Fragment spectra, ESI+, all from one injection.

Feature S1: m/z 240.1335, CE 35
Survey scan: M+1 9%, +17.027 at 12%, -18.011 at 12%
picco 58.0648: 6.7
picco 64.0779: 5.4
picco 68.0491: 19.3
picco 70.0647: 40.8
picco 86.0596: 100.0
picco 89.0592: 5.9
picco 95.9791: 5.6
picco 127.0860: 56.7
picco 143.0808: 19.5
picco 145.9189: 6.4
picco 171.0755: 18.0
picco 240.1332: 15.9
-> Likely formula C11H17N3O3 ([M+H]+, ion C11H18N3O3+). tR 7.9 min.

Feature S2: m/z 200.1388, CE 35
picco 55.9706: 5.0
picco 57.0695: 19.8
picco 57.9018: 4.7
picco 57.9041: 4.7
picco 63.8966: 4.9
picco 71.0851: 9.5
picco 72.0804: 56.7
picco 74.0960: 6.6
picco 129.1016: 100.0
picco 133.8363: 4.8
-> The ion is C9H18N3O2+. tR 7.9 min.

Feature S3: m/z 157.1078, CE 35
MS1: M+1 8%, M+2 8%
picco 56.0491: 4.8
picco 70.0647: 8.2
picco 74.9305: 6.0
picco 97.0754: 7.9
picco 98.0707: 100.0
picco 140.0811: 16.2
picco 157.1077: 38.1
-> The ion is C6H13N4O+. tR 8.0 min.
Structure candidates for C6H12N4O [M+H]+, most likely first: 3-(4,5-dihydro-1H-imidazol-2-ylamino)propanamide, NC(=O)CCNC1=NCCN1: 0.15; NC(=O)CC1CCN=C(N)N1 (in silico): 0.04; NC(=O)CCN1CCN=C1N (in silico): 0.04; none of these: 0.77

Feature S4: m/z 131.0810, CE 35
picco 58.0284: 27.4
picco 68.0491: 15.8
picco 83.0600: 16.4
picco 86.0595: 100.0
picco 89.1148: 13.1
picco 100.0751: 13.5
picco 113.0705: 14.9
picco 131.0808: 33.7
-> The ion is C5H11N2O2+. tR 8.0 min.

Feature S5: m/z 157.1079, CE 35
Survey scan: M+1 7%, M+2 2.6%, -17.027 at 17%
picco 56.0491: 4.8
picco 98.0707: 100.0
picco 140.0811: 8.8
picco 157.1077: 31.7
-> The ion is C6H13N4O+. tR 8.0 min.
Structure candidates for C6H12N4O [M+H]+, most likely first: 3-(4,5-dihydro-1H-imidazol-2-ylamino)propanamide, NC(=O)CCNC1=NCCN1: 0.15; NC(=O)CC1CCN=C(N)N1 (in silico): 0.04; NC(=O)CCN1CCN=C1N (in silico): 0.04; none of these: 0.77

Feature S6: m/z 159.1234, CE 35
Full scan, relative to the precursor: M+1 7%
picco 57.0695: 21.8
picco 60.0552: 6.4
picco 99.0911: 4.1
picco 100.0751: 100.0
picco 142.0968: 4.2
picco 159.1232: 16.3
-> Likely formula C6H14N4O ([M+H]+, ion C6H15N4O+). tR 8.0 min.

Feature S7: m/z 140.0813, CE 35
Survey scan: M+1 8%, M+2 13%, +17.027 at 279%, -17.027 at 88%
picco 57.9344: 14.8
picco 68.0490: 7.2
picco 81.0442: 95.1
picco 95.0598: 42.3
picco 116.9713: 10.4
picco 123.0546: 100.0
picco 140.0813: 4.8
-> The ion is C6H10N3O+. tR 8.0 min.

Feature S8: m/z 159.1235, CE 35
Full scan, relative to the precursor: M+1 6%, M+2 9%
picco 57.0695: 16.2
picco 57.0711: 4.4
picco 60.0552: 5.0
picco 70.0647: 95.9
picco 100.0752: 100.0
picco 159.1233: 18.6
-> Likely formula C6H14N4O ([M+H]+, ion C6H15N4O+). tR 8.1 min.
Structure candidates for C6H14N4O [M+H]+, most likely first: 2-[(4S)-4-amino-5-oxopentyl]guanidine, N=C(N)NCCCC(N)C=O: 0.13; N-[3-(diaminomethylideneamino)propyl]acetamide, CC(=O)NCCCN=C(N)N: 0.03; none of these: 0.84

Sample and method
Sample origin: Homo sapiens
Mass spectrometer: Obitrap ID-X Tribrid
Study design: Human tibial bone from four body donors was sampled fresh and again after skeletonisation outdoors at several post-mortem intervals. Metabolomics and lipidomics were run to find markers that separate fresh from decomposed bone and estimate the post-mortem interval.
Method: HILIC, positive ESI, metabolomics
Material: tibial bone
Time: 834 days post-mortem
Clinical group: deceased body donor
Decomposition stage: Skeletonised
Dataset: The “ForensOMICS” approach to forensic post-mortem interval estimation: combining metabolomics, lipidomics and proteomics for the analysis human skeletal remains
